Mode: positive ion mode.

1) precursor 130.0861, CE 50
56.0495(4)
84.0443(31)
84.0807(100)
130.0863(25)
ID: Ion formula C6H12NO2+; adduct and structure open. Class: Carboxylic acids and derivatives. RT 1076 s.
Annotated peaks: m/z 56.0495 C3H6N+ loss of C3H6O2; m/z 84.0443 C4H6NO+ loss of C2H6O; m/z 84.0807 C5H10N+ loss of CH2O2; m/z 130.0863 C6H12NO2+ (precursor)

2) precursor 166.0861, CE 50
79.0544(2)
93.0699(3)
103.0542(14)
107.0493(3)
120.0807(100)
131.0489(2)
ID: C9H11NO2, seen as [M+H]+. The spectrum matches Phenylalanine, NC(Cc1ccccc1)C(=O)O (MSI level 2). A positional isomer or stereoisomer could give the same spectrum. RT 1075 s.
Annotated peaks: m/z 79.0544 C6H7+ loss of C3H5NO2; m/z 93.0699 C7H9+ loss of C2H3NO2; m/z 103.0542 C8H7+ loss of CH5NO2; m/z 107.0493 C7H7O+ loss of C2H5NO; m/z 120.0807 C8H10N+ loss of CH2O2; m/z 131.0489 C9H7O+ loss of H2O + NH3

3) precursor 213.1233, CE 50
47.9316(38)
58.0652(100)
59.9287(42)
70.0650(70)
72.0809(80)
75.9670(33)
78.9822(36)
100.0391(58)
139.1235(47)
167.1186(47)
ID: Ion formula C10H17N2O3+; adduct and structure open. RT 1075 s.
Annotated peaks: m/z 58.0652 C3H8N+; m/z 70.0650 C4H8N+; m/z 72.0809 C4H10N+; m/z 100.0391 C4H6NO2+; m/z 139.1235 C8H15N2+ loss of C2H2O3; m/z 167.1186 C9H15N2O+ loss of CH2O2

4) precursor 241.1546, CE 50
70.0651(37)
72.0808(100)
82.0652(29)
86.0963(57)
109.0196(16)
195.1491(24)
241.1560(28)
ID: Ion formula C12H21N2O3+; adduct and structure open. Class: Carboxylic acids and derivatives. RT 1074 s.
Annotated peaks: m/z 70.0651 C4H8N+; m/z 72.0808 C4H10N+; m/z 82.0652 C5H8N+; m/z 86.0963 C5H12N+; m/z 195.1491 C11H19N2O+ loss of CH2O2; m/z 241.1560 C12H21N2O3+ (precursor)

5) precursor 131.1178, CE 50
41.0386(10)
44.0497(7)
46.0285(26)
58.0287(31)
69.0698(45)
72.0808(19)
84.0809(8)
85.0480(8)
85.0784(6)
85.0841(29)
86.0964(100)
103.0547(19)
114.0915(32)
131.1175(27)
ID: C6H15N2O+; most likely C6H14N2O as [M+H]+. No structure assigned. Class: Carboxylic acids and derivatives. RT 1076 s.
Chance of each structure for C6H14N2O [M+H]+: N-(5-aminopentyl)formamide, NCCCCCNC=O: 45%; other: 55%
Annotated peaks: m/z 41.0386 C3H5+ loss of C3H10N2O; m/z 44.0497 C2H6N+ loss of C4H9NO; m/z 46.0285 CH4NO+ loss of C5H11N; m/z 58.0287 C2H4NO+ loss of C4H11N; m/z 69.0698 C5H9+ loss of CH6N2O; m/z 72.0808 C4H10N+ loss of C2H5NO; m/z 84.0809 C5H10N+ loss of CH5NO; m/z 86.0964 C5H12N+ loss of CH3NO; m/z 114.0915 C6H12NO+ loss of NH3; m/z 131.1175 C6H15N2O+ (precursor)

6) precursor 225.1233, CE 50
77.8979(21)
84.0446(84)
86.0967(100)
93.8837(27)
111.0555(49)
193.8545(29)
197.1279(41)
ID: Ion formula C11H17N2O3+; adduct and structure open. RT 1075 s.
Annotated peaks: m/z 84.0446 C4H6NO+; m/z 86.0967 C5H12N+; m/z 111.0555 C5H7N2O+; m/z 197.1279 C10H17N2O2+ loss of CO

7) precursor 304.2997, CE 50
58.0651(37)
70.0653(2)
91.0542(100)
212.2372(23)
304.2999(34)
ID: Ion formula C21H38N+; adduct and structure open. Class: Benzene and substituted derivatives. RT 1075 s.
Annotated peaks: m/z 58.0651 C3H8N+; m/z 91.0542 C7H7+; m/z 212.2372 C14H30N+ loss of C7H8; m/z 304.2999 C21H38N+ (precursor)

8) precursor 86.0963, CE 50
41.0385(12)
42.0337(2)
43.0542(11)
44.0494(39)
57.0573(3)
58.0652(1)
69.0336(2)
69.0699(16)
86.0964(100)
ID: Ion formula C5H12N+; adduct and structure open. May be an in-source fragment. RT 1075 s.
Annotated peaks: m/z 41.0385 C3H5+ loss of C2H7N; m/z 42.0337 C2H4N+ loss of C3H8; m/z 43.0542 C3H7+ loss of C2H5N; m/z 44.0494 C2H6N+ loss of C3H6; m/z 69.0699 C5H9+ loss of NH3; m/z 86.0964 C5H12N+ (precursor)

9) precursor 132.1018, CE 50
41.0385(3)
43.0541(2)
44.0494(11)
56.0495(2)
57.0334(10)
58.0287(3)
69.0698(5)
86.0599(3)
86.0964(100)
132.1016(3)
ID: C6H13NO2, [M+H]+: Leucine or an isomer (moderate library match). CC(C)CC(N)C(=O)O Could also be Norleucine (CCCCC(N)C(=O)O). (Organic acids and derivatives > Carboxylic acids and derivatives). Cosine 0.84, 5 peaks. RT 1075 s.
Annotated peaks: m/z 41.0385 C3H5+ loss of C3H9NO2; m/z 43.0541 C3H7+ loss of C3H7NO2; m/z 44.0494 C2H6N+ loss of C4H8O2; m/z 69.0698 C5H9+ loss of CH5NO2; m/z 86.0964 C5H12N+ loss of CH2O2; m/z 132.1016 C6H14NO2+ (precursor)

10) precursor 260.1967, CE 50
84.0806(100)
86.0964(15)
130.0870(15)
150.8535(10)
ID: C12H26N3O3+; most likely C12H25N3O3 as [M+H]+. No structure assigned. RT 1076 s.
Chance of each structure for C12H25N3O3 [M+H]+: leucyllysine, CC(C)CC(N)C(=O)NC(CCCCN)C(=O)O: 10%; 2-amino-6-[(2-amino-4-methylpentanoyl)amino]hexanoic acid, CC(C)CC(N)C(=O)NCCCCC(N)C(=O)O: 5%; other: 85%
Annotated peaks: m/z 84.0806 C5H10N+; m/z 86.0964 C5H12N+; m/z 130.0870 C6H12NO2+

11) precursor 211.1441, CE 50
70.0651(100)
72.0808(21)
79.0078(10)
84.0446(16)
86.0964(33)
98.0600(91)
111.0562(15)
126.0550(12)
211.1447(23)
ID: Ion formula C11H19N2O2+; adduct and structure open. Class: Carboxylic acids and derivatives. RT 1075 s.
Annotated peaks: m/z 70.0651 C4H8N+; m/z 72.0808 C4H10N+; m/z 84.0446 C4H6NO+; m/z 86.0964 C5H12N+; m/z 98.0600 C5H8NO+; m/z 111.0562 C5H7N2O+; m/z 126.0550 C6H8NO2+ loss of C5H11N; m/z 211.1447 C11H19N2O2+ (precursor)

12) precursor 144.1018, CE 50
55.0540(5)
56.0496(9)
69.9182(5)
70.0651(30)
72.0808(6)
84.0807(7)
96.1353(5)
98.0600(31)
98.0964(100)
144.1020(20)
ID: Ion formula C7H14NO2+; adduct and structure open. RT 1075 s.
Annotated peaks: m/z 55.0540 C4H7+ loss of C3H7NO2; m/z 56.0496 C3H6N+ loss of C4H8O2; m/z 70.0651 C4H8N+ loss of C3H6O2; m/z 72.0808 C4H10N+ loss of C3H4O2; m/z 84.0807 C5H10N+ loss of C2H4O2; m/z 98.0600 C5H8NO+ loss of C2H6O; m/z 98.0964 C6H12N+ loss of CH2O2; m/z 144.1020 C7H14NO2+ (precursor)

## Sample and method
Organism or sample type: Escherichia coli
Mass spectrometer: Thermo Orbitrap Exploris 240
Sample metadata: dose: 4x MIC; time: 2 h; strain: clinical isolate; material: culture supernatant
Dataset: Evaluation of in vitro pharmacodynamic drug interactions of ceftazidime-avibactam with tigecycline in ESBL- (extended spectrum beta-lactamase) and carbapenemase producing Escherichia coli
